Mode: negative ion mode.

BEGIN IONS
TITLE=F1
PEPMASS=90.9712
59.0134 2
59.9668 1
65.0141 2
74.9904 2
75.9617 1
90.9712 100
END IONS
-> Not annotated. Elutes at 23.8 min. Collision energy 77.

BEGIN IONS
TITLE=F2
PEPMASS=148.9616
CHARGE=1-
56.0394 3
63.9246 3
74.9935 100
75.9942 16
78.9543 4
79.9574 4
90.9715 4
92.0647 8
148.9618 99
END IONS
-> Not annotated. Elutes at 22.4 min. Collision energy 77.

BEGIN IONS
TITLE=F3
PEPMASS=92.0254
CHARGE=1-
50.0032 3
59.0135 7
59.9669 12
64.0063 3
64.0189 2
65.0142 100 C3HN2- (HCN lost)
65.9981 19
66.0175 3
74.9905 29
75.9619 19
92.0253 21 C4H2N3- (precursor)
END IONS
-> Likely formula C4H3N3 ([M-H]-, ion C4H2N3-). Elutes at 27.3 min. Collision energy 77.
Structure candidates for C4H3N3 [M-H]-, most likely first: 2-(aminomethylidene)propanedinitrile, N#CC(C#N)=CN 17%; 1H-pyrazole-4-carbonitrile, N#Cc1cn[nH]c1 11%; 2-cyanoethenylcyanamide, N#CC=CNC#N 3%; something else 69%

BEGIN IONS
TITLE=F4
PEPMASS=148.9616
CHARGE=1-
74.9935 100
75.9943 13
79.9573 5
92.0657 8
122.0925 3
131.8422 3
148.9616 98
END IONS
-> No annotation. Elutes at 21.9 min. Collision energy 77.

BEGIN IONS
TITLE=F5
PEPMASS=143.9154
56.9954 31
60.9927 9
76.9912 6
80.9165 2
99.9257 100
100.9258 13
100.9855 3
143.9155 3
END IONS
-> No confident match or formula. Elutes at 23.6 min. Collision energy 77.

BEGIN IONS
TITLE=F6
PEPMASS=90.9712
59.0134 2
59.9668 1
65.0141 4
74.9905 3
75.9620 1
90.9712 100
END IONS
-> No annotation. Elutes at 26.4 min. Collision energy 77.

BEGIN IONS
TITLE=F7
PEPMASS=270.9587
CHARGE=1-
61.9586 2
69.0341 5 C4H5O-
79.9571 100
80.9649 30 HO3S-
97.0294 25 C5H5O2-
157.8829 3
160.9913 30 C5H5O4S-
165.0820 3
188.9861 46 C6H5O5S- (H2O3S lost)
189.9887 4
191.0016 7 C6H7O5S- (SO3 lost)
END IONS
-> Ion formula probably C6H7O8S2-. Elutes at 22.8 min. Collision energy 77.

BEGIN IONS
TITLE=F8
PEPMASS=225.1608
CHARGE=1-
61.9880 2
79.9570 3
81.0344 26 C5H5O-
83.0500 100 C5H7O-
84.0534 6
125.0718 4 C6H9N2O-
143.0824 3
207.1501 12 C12H19N2O- (H2O lost)
208.1535 2
225.1606 40 C12H21N2O2- (precursor)
END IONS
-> The ion is C12H21N2O2-. Elutes at 27.3 min. Collision energy 77.

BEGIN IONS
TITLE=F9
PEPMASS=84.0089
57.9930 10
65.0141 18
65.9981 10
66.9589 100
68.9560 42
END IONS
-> Unknown. Elutes at 26.8 min. Collision energy 77.

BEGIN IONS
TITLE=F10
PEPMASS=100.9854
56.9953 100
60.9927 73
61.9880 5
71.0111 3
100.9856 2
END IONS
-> Unassigned. Elutes at 22.3 min. Collision energy 77.

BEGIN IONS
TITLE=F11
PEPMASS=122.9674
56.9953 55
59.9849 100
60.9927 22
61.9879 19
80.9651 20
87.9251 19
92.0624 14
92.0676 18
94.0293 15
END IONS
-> No annotation. Elutes at 23.6 min. Collision energy 77.

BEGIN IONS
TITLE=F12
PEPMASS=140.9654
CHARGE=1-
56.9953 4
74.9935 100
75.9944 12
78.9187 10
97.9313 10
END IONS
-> Not annotated. Elutes at 22.9 min. Collision energy 77.

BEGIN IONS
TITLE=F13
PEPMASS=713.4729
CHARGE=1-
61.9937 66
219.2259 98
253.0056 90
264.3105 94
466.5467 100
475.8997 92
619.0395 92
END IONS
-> Unknown. Elutes at 27.4 min. Collision energy 77.

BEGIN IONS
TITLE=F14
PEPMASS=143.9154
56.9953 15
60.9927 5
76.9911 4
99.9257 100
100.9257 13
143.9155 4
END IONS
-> Not annotated. Elutes at 21.8 min. Collision energy 77.

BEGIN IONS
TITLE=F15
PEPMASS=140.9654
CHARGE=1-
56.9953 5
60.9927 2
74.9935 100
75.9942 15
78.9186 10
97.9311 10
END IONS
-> Not annotated. Elutes at 24.0 min. Collision energy 77.

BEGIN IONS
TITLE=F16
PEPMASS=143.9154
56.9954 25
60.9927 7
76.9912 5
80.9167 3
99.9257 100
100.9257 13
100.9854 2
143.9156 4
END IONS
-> No annotation. Elutes at 23.3 min. Collision energy 77.

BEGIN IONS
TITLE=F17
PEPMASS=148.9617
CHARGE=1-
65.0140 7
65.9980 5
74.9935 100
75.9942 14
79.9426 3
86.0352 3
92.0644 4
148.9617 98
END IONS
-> Unassigned. Elutes at 24.8 min. Collision energy 77.

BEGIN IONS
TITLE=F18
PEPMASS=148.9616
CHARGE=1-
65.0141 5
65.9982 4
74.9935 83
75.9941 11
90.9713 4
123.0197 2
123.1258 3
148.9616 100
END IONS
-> Unknown. Elutes at 25.9 min. Collision energy 77.

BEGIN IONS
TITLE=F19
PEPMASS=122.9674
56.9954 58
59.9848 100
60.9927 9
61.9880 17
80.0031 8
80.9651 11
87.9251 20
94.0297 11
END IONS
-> Unknown. Elutes at 22.5 min. Collision energy 77.

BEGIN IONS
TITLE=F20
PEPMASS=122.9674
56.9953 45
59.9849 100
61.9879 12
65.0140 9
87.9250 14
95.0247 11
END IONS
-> Unassigned. Elutes at 24.3 min. Collision energy 77.

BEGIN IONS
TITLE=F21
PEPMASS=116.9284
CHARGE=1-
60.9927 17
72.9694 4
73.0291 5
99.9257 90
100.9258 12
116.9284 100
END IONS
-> Not annotated. Elutes at 23.7 min. Collision energy 77.

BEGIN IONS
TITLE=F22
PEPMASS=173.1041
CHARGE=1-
131.0824 100 C5H11N2O2- (CH2N2 lost)
132.0861 6
154.9474 3
END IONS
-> Arginine, C6H14N4O2, [M-H]-, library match (level 2). SMILES N=C(N)NCCCC(N)C(=O)O. Elutes at 23.4 min. Collision energy 77.

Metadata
Species named by the depositors: Mus musculus
Instrument: Thermo Q Exactive Orbitrap
Preparation in this study: Stool homogenized in 50% acetonitrile, extracted with cold methanol containing labelled internal standards; 10 uL injected on HILIC (ZIC-pHILIC) LC-MS, Q Exactive Orbitrap, full scan with polarity switching, 85-1275 m/z; IDEOM processing.
Sample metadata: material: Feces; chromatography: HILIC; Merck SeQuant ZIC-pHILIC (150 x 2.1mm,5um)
Study: Human to mouse microbiota transfer model demonstrates disease-modifying effects of the short-chain fatty acid biotherapy modified microbiota
